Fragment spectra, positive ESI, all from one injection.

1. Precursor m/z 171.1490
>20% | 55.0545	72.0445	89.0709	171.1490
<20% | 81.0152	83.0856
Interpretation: Ion C9H19N2O+, likely [M+H]+ of C9H18N2O; structure open. (p = 0.98). It comes off at 1.0 min.
Ranked candidates for C9H18N2O [M+H]+: 3-Cyclohexyl-1,1-dimethylurea, CN(C)C(=O)NC1CCCCC1 26%; none of these 74%
Fragment ions: 55.0545: C4H7+; 72.0445: C3H6NO+ loss of C6H13N; 83.0856: C6H11+ loss of C3H8N2O; 89.0709: C3H9N2O+ loss of C6H10; 171.1490: C9H19N2O+ (precursor)

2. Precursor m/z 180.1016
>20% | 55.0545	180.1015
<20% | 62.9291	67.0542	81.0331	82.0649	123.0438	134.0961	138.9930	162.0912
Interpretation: Ion C10H14NO2+, likely [M+H]+ of C10H13NO2; structure open. (p = 0.80). It comes off at 1.2 min.
Ranked candidates for C10H13NO2 [M+H]+: OCc1ccc(C2=NCCCC2)o1 (in silico) 19%; none of these 81%
Fragment ions: 55.0545: C4H7+; 67.0542: C5H7+; 81.0331: C5H5O+ loss of C5H9NO; 82.0649: C5H8N+ loss of C5H6O2; 123.0438: C7H7O2+ loss of C3H7N; 134.0961: C9H12N+ loss of CH2O2; 162.0912: C10H12NO+ loss of H2O; 180.1015: C10H14NO2+ (precursor)

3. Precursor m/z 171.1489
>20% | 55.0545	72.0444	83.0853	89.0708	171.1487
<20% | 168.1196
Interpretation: Ion C9H19N2O+, likely [M+H]+ of C9H18N2O; structure open. (p = 0.98). It comes off at 1.3 min.
Ranked candidates for C9H18N2O [M+H]+: 3-Cyclohexyl-1,1-dimethylurea, CN(C)C(=O)NC1CCCCC1 26%; none of these 74%
Fragment ions: 55.0545: C4H7+; 72.0444: C3H6NO+ loss of C6H13N; 83.0853: C6H11+ loss of C3H8N2O; 89.0708: C3H9N2O+ loss of C6H10; 171.1487: C9H19N2O+ (precursor)

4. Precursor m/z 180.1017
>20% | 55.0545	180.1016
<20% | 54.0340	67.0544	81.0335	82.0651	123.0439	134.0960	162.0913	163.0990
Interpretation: Ion C10H14NO2+, likely [M+H]+ of C10H13NO2; structure open. (p = 0.82). It comes off at 1.4 min.
Ranked candidates for C10H13NO2 [M+H]+: OCc1ccc(C2=NCCCC2)o1 (in silico) 19%; none of these 81%
Fragment ions: 54.0340: C3H4N+; 55.0545: C4H7+; 67.0544: C5H7+; 81.0335: C5H5O+ loss of C5H9NO; 82.0651: C5H8N+ loss of C5H6O2; 123.0439: C7H7O2+ loss of C3H7N; 134.0960: C9H12N+ loss of CH2O2; 162.0913: C10H12NO+ loss of H2O; 163.0990: C10H13NO+•; 180.1016: C10H14NO2+ (precursor)

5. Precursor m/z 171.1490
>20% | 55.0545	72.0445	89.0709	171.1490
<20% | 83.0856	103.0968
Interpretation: Ion C9H19N2O+, likely [M+H]+ of C9H18N2O; structure open. (p = 0.98). It comes off at 1.5 min.
Ranked candidates for C9H18N2O [M+H]+: 3-Cyclohexyl-1,1-dimethylurea, CN(C)C(=O)NC1CCCCC1 26%; none of these 74%
Fragment ions: 55.0545: C4H7+; 72.0445: C3H6NO+ loss of C6H13N; 83.0856: C6H11+ loss of C3H8N2O; 89.0709: C3H9N2O+ loss of C6H10; 171.1490: C9H19N2O+ (precursor)

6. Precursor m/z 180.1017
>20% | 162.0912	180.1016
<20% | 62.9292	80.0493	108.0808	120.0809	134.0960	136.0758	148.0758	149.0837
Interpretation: Ion C10H14NO2+, likely [M+H]+ of C10H13NO2; structure open. (p = 0.72). It comes off at 1.5 min.
Ranked candidates for C10H13NO2 [M+H]+: Maltoxazine, O=C1CCC2=C1N1CCCC1OC2 11%; O=C1CCCn2c(CCO)ccc21 (in silico) 6%; none of these 83%
Fragment ions: 80.0493: C5H6N+; 108.0808: C7H10N+ loss of C3H4O2; 120.0809: C8H10N+ loss of C2H4O2; 134.0960: C9H12N+ loss of CH2O2; 136.0758: C8H10NO+ loss of C2H4O; 148.0758: C9H10NO+ loss of CH4O; 149.0837: C9H11NO+•; 162.0912: C10H12NO+ loss of H2O; 180.1016: C10H14NO2+ (precursor)

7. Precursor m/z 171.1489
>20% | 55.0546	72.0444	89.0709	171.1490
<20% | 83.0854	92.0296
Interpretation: Ion C9H19N2O+, likely [M+H]+ of C9H18N2O; structure open. (p = 0.98). It comes off at 1.6 min.
Ranked candidates for C9H18N2O [M+H]+: 3-Cyclohexyl-1,1-dimethylurea, CN(C)C(=O)NC1CCCCC1 26%; none of these 74%
Fragment ions: 55.0546: C4H7+; 72.0444: C3H6NO+ loss of C6H13N; 83.0854: C6H11+ loss of C3H8N2O; 89.0709: C3H9N2O+ loss of C6H10; 171.1490: C9H19N2O+ (precursor)

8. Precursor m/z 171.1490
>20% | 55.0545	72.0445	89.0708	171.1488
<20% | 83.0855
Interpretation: Ion C9H19N2O+, likely [M+H]+ of C9H18N2O; structure open. (p = 0.98). It comes off at 1.8 min.
Ranked candidates for C9H18N2O [M+H]+: 3-Cyclohexyl-1,1-dimethylurea, CN(C)C(=O)NC1CCCCC1 26%; none of these 74%
Fragment ions: 55.0545: C4H7+; 72.0445: C3H6NO+ loss of C6H13N; 83.0855: C6H11+ loss of C3H8N2O; 89.0708: C3H9N2O+ loss of C6H10; 171.1488: C9H19N2O+ (precursor)

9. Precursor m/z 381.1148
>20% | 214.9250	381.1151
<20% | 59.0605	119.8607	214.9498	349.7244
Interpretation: No confident match or formula. It comes off at 1.8 min.

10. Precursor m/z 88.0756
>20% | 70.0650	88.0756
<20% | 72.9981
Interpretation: The ion is C4H10NO+. Possibly formed in the source. (p = 0.97). It comes off at 1.9 min.
Fragment ions: 70.0650: C4H8N+ loss of H2O; 88.0756: C4H10NO+ (precursor)

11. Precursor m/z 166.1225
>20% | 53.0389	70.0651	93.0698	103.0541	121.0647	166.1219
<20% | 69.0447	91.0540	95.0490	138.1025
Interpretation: The ion is C10H16NO+. (p = 1.00). It comes off at 2.0 min.
Fragment ions: 53.0389: C4H5+; 70.0651: C4H8N+ loss of C6H8O; 91.0540: C7H7+ loss of C3H9NO; 93.0698: C7H9+ loss of C3H7NO; 95.0490: C6H7O+ loss of C4H9N; 103.0541: C8H7+ loss of C2H9NO; 121.0647: C8H9O+ loss of C2H7N; 166.1219: C10H16NO+ (precursor)

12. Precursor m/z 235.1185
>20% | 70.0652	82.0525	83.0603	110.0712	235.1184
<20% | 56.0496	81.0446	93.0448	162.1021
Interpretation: [M+H]+ of Cyclo(his-pro) (C11H14N4O2); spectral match. O=C1NC(Cc2cnc[nH]2)C(=O)N2CCCC12 Isomers are not excluded. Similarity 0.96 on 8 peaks. It comes off at 2.1 min.
Fragment ions: 56.0496: C3H6N+; 70.0652: C4H8N+ pyrrolinium (proline/pyrrolidine immonium); 81.0446: C4H5N2+; 83.0603: C4H7N2+; 93.0448: C5H5N2+; 110.0712: C5H8N3+ histidine immonium; 162.1021: C9H12N3+ loss of C2H3NO2; 235.1184: C11H15N4O2+ (precursor)

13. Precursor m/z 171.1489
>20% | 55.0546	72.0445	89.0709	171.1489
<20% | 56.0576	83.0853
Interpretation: Ion C9H19N2O+, likely [M+H]+ of C9H18N2O; structure open. (p = 0.98). It comes off at 2.2 min.
Ranked candidates for C9H18N2O [M+H]+: 3-Cyclohexyl-1,1-dimethylurea, CN(C)C(=O)NC1CCCCC1 26%; none of these 74%
Fragment ions: 55.0546: C4H7+; 72.0445: C3H6NO+ loss of C6H13N; 83.0853: C6H11+ loss of C3H8N2O; 89.0709: C3H9N2O+ loss of C6H10; 171.1489: C9H19N2O+ (precursor)

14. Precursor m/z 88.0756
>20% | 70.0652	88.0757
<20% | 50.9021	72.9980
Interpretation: Ion C4H10NO+, likely [M+H]+ of C4H9NO; structure open. (p = 0.97). It comes off at 2.3 min.
Ranked candidates for C4H9NO [M+H]+: 2-(1-Aziridinyl)ethanol, OCCN1CC1 26%; 3-aminobut-3-en-2-ol, C=C(N)C(C)O 9%; (1-methylaziridin-2-yl)methanol, CN1CC1CO 6%; none of these 59%
Fragment ions: 70.0652: C4H8N+ loss of H2O; 88.0757: C4H10NO+ (precursor)

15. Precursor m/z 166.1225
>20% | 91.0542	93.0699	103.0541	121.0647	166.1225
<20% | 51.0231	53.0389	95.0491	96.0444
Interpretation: The ion is C10H16NO+. (p = 1.00). It comes off at 2.3 min.
Fragment ions: 53.0389: C4H5+; 91.0542: C7H7+ loss of C3H9NO; 93.0699: C7H9+ loss of C3H7NO; 95.0491: C6H7O+ loss of C4H9N; 96.0444: C5H6NO+ loss of C5H10; 103.0541: C8H7+ loss of C2H9NO; 121.0647: C8H9O+ loss of C2H7N; 166.1225: C10H16NO+ (precursor)

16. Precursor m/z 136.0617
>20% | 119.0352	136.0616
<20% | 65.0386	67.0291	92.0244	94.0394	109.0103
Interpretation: The ion is C5H6N5+. (p = 1.00). It comes off at 2.3 min.
Fragment ions: 67.0291: C3H3N2+ loss of C2H3N3; 92.0244: C4H2N3+ loss of CH4N2; 94.0394: C4H4N3+ loss of CH2N2; 119.0352: C5H3N4+ loss of NH3; 136.0616: C5H6N5+ (precursor)

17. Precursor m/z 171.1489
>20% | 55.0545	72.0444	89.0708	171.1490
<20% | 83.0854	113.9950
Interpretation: Ion C9H19N2O+, likely [M+H]+ of C9H18N2O; structure open. (p = 0.98). It comes off at 2.4 min.
Ranked candidates for C9H18N2O [M+H]+: 3-Cyclohexyl-1,1-dimethylurea, CN(C)C(=O)NC1CCCCC1 26%; none of these 74%
Fragment ions: 55.0545: C4H7+; 72.0444: C3H6NO+ loss of C6H13N; 83.0854: C6H11+ loss of C3H8N2O; 89.0708: C3H9N2O+ loss of C6H10; 171.1490: C9H19N2O+ (precursor)

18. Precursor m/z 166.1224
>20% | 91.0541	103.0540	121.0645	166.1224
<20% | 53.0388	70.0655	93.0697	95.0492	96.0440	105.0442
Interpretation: The ion is C10H16NO+. (p = 1.00). It comes off at 2.4 min.
Fragment ions: 53.0388: C4H5+; 91.0541: C7H7+ loss of C3H9NO; 93.0697: C7H9+ loss of C3H7NO; 95.0492: C6H7O+ loss of C4H9N; 96.0440: C5H6NO+ loss of C5H10; 103.0540: C8H7+ loss of C2H9NO; 121.0645: C8H9O+ loss of C2H7N; 166.1224: C10H16NO+ (precursor)

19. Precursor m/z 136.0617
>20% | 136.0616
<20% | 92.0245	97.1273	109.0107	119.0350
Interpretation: The ion is C5H6N5+. Class: Imidazopyrimidines. (p = 1.00). It comes off at 2.5 min.
Fragment ions: 92.0245: C4H2N3+ loss of CH4N2; 119.0350: C5H3N4+ loss of NH3; 136.0616: C5H6N5+ (precursor)

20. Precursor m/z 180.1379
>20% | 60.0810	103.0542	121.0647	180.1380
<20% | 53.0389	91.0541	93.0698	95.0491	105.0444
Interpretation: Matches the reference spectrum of Candicine. Formula C11H18NO, ion [M]+, structure C(C[N+](C)(C)C)c1ccc(O)cc1. Isomers are not excluded. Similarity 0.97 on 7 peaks. It comes off at 2.6 min.
Fragment ions: 53.0389: C4H5+; 60.0810: C3H10N+ protonated trimethylamine; 91.0541: C7H7+ benzyl/tropylium; 93.0698: C7H9+ loss of C4H9NO; 95.0491: C6H7O+ loss of C5H11N; 103.0542: C8H7+ loss of C3H11NO; 121.0647: C8H9O+ loss of C3H9N; 180.1380: C11H18NO+ (precursor)

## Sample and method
Instrument: Q Exactive
Run type: pooled QC
Method: positive mode, MS2
Project: "BeerOmics" Cold Spring Harbor metabolomics course
Keywords: beeromics, beer
MassIVE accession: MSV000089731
